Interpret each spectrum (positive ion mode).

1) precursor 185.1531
Tall (> 33 %):
139.1115 [C9H15O+ (loss of C2H6O)] / 121.1010 [C9H13+ (loss of C2H8O2)] / 97.1010 [C7H13+ (loss of C4H8O2)] / 81.0699 [C6H9+] / 93.0698 [C7H9+ (loss of C4H12O2)]
Medium (8–33 %):
111.1166 [C8H15+ (loss of C3H6O2)] / 97.0647 [C6H9O+ (loss of C5H12O)] / 95.0854 [C7H11+ (loss of C4H10O2)] / 83.0492 [C5H7O+] / 79.0543 [C6H7+]
Identity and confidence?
Likely formula C11H20O2 ([M+H]+, ion C11H21O2+). (p = 0.87). Retention time: 283 s.

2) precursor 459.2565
Tall (> 33 %):
95.0854 [C7H11+] / 125.0959 [C8H13O+] / 97.1010 [C7H13+] / 253.1433 [C14H21O4+] / 107.0855 [C8H11+] / 133.1012 [C10H13+]
Medium (8–33 %):
459.2568 [C23H39O9+ precursor] / 109.1013 [C8H13+] / 227.1266 [C12H19O4+] / 441.3003
Best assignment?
Composition C23H39O9+; not identified further. (p = 0.96). Retention time: 284 s.

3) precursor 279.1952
Tall (> 33 %):
279.1951 [C17H27O3+ precursor] / 151.1115 [C10H15O+] / 81.0699 [C6H9+] / 95.0854 [C7H11+] / 95.0490 [C6H7O+] / 261.1845 [C17H25O2+ (loss of H2O)] / 163.1114 [C11H15O+]
Medium (8–33 %):
109.1011 [C8H13+] / 107.0853 [C8H11+] / 109.0646 [C7H9O+]
What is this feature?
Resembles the [M+H-H2O]+ spectrum of FA 18:3;O2 (m/z 293.2111); the precursor differs by -CH2. That gives C17H27O3+. The scaffold is a hypothesis. Retention time: 285 s.

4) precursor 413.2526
Tall (> 33 %):
125.0959 [C8H13O+] / 123.1166 [C9H15+] / 97.1010 [C7H13+] / 413.2530 [C22H37O7+ precursor] / 81.0699 [C6H9+] / 83.0855 [C6H11+] / 189.1117 [C9H17O4+] / 227.1272 [C12H19O4+] / 133.1009 [C10H13+] / 107.0853 [C8H11+]
What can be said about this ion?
Best ion formula, uncertain: C22H37O7+. (p = 0.64). Retention time: 285 s.

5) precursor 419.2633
Tall (> 33 %):
401.2520 [C21H37O7+ (loss of H2O)] / 83.0855 [C6H11+] / 217.1427 [C11H21O4+] / 157.0857 [C8H13O3+] / 203.1271 [C10H19O4+] / 139.0751 [C8H11O2+] / 111.0802 [C7H11O+] / 125.0959 [C8H13O+] / 97.1010 [C7H13+] / 175.0962 [C8H15O4+]
What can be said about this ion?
Best ion formula, uncertain: C21H39O8+. (p = 0.58). Retention time: 289 s.

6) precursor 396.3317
Tall (> 33 %):
89.0596 [C4H9O2+] / 133.0855 [C6H13O3+]
Medium (8–33 %):
85.1012 [C6H13+] / 379.3048 [C20H43O6+ (loss of NH3)] / 91.0541 [C7H7+] / 239.1482 [C10H23O6+] / 177.1114 [C8H17O4+] / 360.2899 / 119.0852 [C9H11+] / 133.0644 [C9H9O+]
What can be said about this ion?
Likely formula C20H42O6 ([M+NH4]+, ion C20H46NO6+). (p = 0.91). Retention time: 292 s.
Candidates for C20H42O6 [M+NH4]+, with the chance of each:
2-[2-[2-[2-(2-decoxyethoxy)ethoxy]ethoxy]ethoxy]ethanol, CCCCCCCCCCOCCOCCOCCOCCOCCO, p=52%
CCCCC(C)CCCCOCCOCCOCCOCCOCCO, p=6%
CCCCCCC(C)CCOCCOCCOCCOCCOCCO, p=5%
CC(C)CCCCCCCOCCOCCOCCOCCOCCO, p=4%
CCCCCC(C)CCCOCCOCCOCCOCCOCCO, p=4%
other, p=29%

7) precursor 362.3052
Tall (> 33 %):
362.3048 [C23H40NO2+ precursor]
Medium (8–33 %):
117.0696 [C9H9+] / 119.0854 [C9H11+] / 228.2320 [C14H30NO+] / 226.2162 [C14H28NO+] / 133.0648 [C9H9O+] / 135.0801 [C9H11O+] / 91.0541 [C7H7+] / 135.0440 [C8H7O2+]
Short (≤ 8 %):
105.0697 [C8H9+]
Identity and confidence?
Best ion formula, uncertain: C23H40NO2+. (p = 0.77). Retention time: 293 s.

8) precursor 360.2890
Tall (> 33 %):
360.2893 [C23H38NO2+ precursor]
Medium (8–33 %):
133.0646 [C9H9O+] / 226.2163 [C14H28NO+] / 119.0854 [C9H11+] / 91.0541 [C7H7+] / 105.0697 [C8H9+] / 268.2270 [C16H30NO2+ (loss of C7H8)]
Short (≤ 8 %):
81.0699 [C6H9+] / 225.1848 [C14H25O2+] / 125.0960 [C8H13O+]
Which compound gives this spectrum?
Composition C23H38NO2+; not identified further. (p = 0.99). Retention time: 294 s.

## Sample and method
Organism listed for the study: Homo sapiens
MS platform: Q Exactive
Preparation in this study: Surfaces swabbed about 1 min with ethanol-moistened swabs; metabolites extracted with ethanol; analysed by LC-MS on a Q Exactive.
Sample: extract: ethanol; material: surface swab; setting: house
Data set: Homechem LCMS data
